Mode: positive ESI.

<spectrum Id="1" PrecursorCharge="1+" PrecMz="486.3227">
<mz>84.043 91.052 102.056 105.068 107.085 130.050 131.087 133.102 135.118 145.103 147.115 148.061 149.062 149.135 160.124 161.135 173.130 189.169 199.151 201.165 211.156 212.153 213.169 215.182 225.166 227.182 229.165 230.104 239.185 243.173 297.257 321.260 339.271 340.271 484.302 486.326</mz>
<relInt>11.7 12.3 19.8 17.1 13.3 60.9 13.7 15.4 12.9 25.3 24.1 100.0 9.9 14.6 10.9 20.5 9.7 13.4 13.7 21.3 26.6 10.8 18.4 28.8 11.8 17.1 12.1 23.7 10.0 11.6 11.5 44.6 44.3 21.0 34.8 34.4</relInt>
<ann>"" "" "C4H8NO2+" "" "C8H11+" "C5H8NO3+" "C10H11+" "C10H13+" "C10H15+" "C11H13+" "" "C5H10NO4+" "" "C11H17+" "" "C12H17+" "" "" "C15H19+" "C15H21+" "" "" "" "C16H23+" "C17H21+" "C17H23+" "" "C10H16NO5+" "" "" "C22H33+" "C24H33+" "C24H35O+" "" "" "C29H44NO5+ precursor"</ann>
</spectrum>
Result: The ion is C29H44NO5+. Estimated probability 1.00. Eluted at 314 s.

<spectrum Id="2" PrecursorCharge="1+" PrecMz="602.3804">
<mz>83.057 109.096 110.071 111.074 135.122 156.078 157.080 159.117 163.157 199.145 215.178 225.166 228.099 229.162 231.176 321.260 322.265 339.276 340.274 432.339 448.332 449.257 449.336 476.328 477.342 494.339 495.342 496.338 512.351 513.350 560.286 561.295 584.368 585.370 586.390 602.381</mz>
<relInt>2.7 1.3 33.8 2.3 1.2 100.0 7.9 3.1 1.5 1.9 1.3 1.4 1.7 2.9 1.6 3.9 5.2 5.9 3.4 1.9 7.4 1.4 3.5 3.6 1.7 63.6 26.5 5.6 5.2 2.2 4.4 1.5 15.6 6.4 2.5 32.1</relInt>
<ann>"" "" "C5H8N3+" "" "" "C6H10N3O2+" "" "" "" "" "" "" "" "" "" "" "" "" "" "" "" "" "" "" "" "C30H44N3O3+" "" "C26H46N3O6+" "C30H46N3O4+ (C3H6O3 lost)" "" "" "" "C33H50N3O6+ (H2O lost)" "" "" "C33H52N3O7+ precursor"</ann>
</spectrum>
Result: Ion C33H52N3O7+, likely [M+H]+ of C33H51N3O7; structure open. Estimated probability 0.93. Eluted at 316 s.

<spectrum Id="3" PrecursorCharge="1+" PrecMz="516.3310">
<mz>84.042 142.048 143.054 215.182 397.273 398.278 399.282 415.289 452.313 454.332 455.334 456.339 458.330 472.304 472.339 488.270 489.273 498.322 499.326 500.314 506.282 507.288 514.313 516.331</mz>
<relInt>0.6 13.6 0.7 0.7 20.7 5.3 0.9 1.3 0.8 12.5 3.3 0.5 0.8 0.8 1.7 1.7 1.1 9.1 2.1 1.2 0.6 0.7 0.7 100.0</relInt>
<ann>"" "C4H9NNaO3+" "" "" "" "" "" "" "" "C27H45NNaO3+ (CH2O3 lost)" "" "" "" "" "C27H47NNaO4+ (CO2 lost)" "" "" "C28H45NNaO5+ (H2O lost)" "" "" "" "" "" "C28H47NNaO6+ precursor"</ann>
</spectrum>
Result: Level 2: Thr-DCA | C28H47NO6 | [M+Na]+ | CC(O)C(NC(=O)CCC(C)C1CCC2C3CCC4CC(O)CCC4(C)C3CC(O)C12C)C(=O)O. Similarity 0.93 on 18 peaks. Eluted at 317 s.

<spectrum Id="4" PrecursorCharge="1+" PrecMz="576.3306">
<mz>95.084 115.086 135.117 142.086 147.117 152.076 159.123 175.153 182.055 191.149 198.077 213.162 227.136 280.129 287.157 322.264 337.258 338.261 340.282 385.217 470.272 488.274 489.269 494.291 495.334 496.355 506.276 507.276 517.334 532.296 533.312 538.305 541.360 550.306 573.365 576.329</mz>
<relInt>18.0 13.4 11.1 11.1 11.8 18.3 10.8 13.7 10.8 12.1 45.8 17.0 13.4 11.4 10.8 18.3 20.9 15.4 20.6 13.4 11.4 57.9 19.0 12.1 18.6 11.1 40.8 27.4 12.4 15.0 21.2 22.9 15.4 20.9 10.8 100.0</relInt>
<ann>"" "" "" "" "" "" "" "" "" "" "" "" "" "" "" "C16H36NO5+" "" "" "C18H39NNaO3+" "C25H30NaO2+" "" "" "" "" "" "" "" "" "C32H46NaO4+ (CHNO2 lost)" "" "" "" "" "" "" "C33H47NNaO6+ precursor"</ann>
</spectrum>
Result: The ion is C33H47NNaO6+. Another ion of the same compound would help confirm this. Estimated probability 0.92. Eluted at 323 s.

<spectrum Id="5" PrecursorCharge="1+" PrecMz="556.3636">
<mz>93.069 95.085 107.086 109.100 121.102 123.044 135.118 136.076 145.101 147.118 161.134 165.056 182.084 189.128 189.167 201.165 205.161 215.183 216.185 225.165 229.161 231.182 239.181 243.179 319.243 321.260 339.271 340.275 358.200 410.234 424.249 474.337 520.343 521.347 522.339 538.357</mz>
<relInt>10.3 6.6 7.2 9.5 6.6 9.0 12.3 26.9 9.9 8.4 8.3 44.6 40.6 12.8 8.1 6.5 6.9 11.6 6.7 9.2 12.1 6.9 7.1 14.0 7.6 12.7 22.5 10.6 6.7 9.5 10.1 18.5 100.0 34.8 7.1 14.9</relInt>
<ann>"" "C7H11+" "C8H11+" "C8H13+" "C9H13+" "C7H7O2+" "C10H15+" "C8H10NO+" "C11H13+" "C11H15+" "C12H17+" "C9H9O3+" "C9H12NO3+" "" "" "C15H21+" "" "C16H23+" "" "C17H21+" "C16H21O+" "" "C18H23+" "" "" "C24H33+" "C24H35O+" "" "" "" "" "" "C33H46NO4+ (2 H2O lost)" "" "" ""</ann>
</spectrum>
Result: C33H49NO6, [M+H]+: Tyr-DCA or an isomer (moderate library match). c1(CC(NC(=O)CCC(C)C2CCC3C4CCC5CC(O)CCC5(C)C4CC(O)C23C)C(=O)O)ccc(O)cc1 The isomer Tyr-CDCA (CC(CCC(=O)NC(Cc1ccc(O)cc1)C(=O)O)C1CCC2C3C(O)CC4CC(O)CCC4(C)C3CCC12C) fits about as well. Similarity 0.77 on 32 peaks. Eluted at 323 s.

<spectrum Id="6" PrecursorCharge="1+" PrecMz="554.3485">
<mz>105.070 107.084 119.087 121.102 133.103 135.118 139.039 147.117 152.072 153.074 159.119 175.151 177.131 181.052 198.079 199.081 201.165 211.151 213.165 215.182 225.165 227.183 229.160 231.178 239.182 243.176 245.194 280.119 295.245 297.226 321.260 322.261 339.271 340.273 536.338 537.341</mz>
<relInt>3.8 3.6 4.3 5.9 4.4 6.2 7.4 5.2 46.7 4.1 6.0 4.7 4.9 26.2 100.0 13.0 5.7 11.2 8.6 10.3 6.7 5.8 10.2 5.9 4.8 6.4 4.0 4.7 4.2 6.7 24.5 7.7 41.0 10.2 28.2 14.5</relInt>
<ann>"" "" "C9H11+" "C9H13+" "C10H13+" "C10H15+" "C7H7O3+" "C11H15+" "C8H10NO2+" "" "C12H15+" "" "C12H17O+" "C9H9O4+" "C9H12NO4+" "" "C15H21+" "C16H19+" "C16H21+" "C16H23+" "C17H21+" "C17H23+" "C16H21O+" "C16H23O+" "C18H23+" "C17H23O+" "C17H25O+" "C14H18NO5+" "C22H31+" "C21H29O+" "C24H33+" "" "C24H35O+" "" "C33H46NO5+ (H2O lost)" ""</ann>
</spectrum>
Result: The ion is C33H48NO6+. Estimated probability 1.00. Eluted at 326 s.

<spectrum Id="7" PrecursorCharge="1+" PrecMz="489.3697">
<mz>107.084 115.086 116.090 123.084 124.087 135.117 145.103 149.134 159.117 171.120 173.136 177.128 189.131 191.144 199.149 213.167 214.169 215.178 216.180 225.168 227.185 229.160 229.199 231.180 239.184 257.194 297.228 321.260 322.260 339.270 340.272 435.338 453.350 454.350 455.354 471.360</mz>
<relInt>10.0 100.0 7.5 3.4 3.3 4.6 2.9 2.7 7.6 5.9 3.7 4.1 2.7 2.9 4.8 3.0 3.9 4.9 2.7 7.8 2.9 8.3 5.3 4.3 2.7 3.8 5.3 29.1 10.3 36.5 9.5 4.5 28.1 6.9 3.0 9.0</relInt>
<ann>"C3H11N2O2+" "C5H11N2O+" "" "" "" "C10H15+" "" "" "C12H15+" "C13H15+" "" "C12H17O+" "" "" "C15H19+" "" "" "C11H23N2O2+" "" "C17H21+" "" "C16H21O+" "C17H25+" "" "" "" "" "" "" "" "" "C29H43N2O+ (3 H2O lost)" "C29H45N2O2+ (2 H2O lost)" "" "" "C29H47N2O3+ (H2O lost)"</ann>
</spectrum>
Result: The ion is C29H49N2O4+. Class: Steroids and steroid derivatives. Estimated probability 0.98. Eluted at 327 s.

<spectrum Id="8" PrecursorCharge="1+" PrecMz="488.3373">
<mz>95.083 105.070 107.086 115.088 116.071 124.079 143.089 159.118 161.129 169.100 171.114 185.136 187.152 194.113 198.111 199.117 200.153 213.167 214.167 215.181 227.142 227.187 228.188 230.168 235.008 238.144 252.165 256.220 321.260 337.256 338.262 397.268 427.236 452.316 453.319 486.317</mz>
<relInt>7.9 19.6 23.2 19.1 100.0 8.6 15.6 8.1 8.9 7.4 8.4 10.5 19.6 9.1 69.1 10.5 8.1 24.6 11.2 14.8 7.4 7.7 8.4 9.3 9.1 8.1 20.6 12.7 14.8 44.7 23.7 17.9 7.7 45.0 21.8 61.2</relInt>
<ann>"" "C8H9+" "C8H11+" "" "C5H10NO2+" "" "" "C12H15+" "" "" "" "" "" "" "C10H16NO3+" "" "" "C16H21+" "" "C16H23+" "C16H19O+" "" "" "" "" "C13H20NO3+" "" "" "C24H33+" "C24H33O+" "" "" "" "C29H42NO3+ (2 H2O lost)" "" ""</ann>
</spectrum>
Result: The ion is C29H46NO5+. Class: Steroids and steroid derivatives. Estimated probability 0.99. Eluted at 333 s.

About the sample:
Mass spectrometer: maXis
Study design: Synthetic mixtures of conjugated bile acids were made by coupling bile acids with amino acids and analysed by LC-MS/MS to build reference spectra. These standards support reverse metabolomics searches of public data. There are no biological groups to compare.
Sample metadata: run type: standard; method: maXis Q-ToF LC-MS/MS; material: synthetic conjugated bile acid mixture (bile acids CA, CDCA, DCA, HDCA, UDCA, muricholic acids with amino acids)
Dataset: Synthetic Conjugated Bile Acid Mixtures qtof
Repository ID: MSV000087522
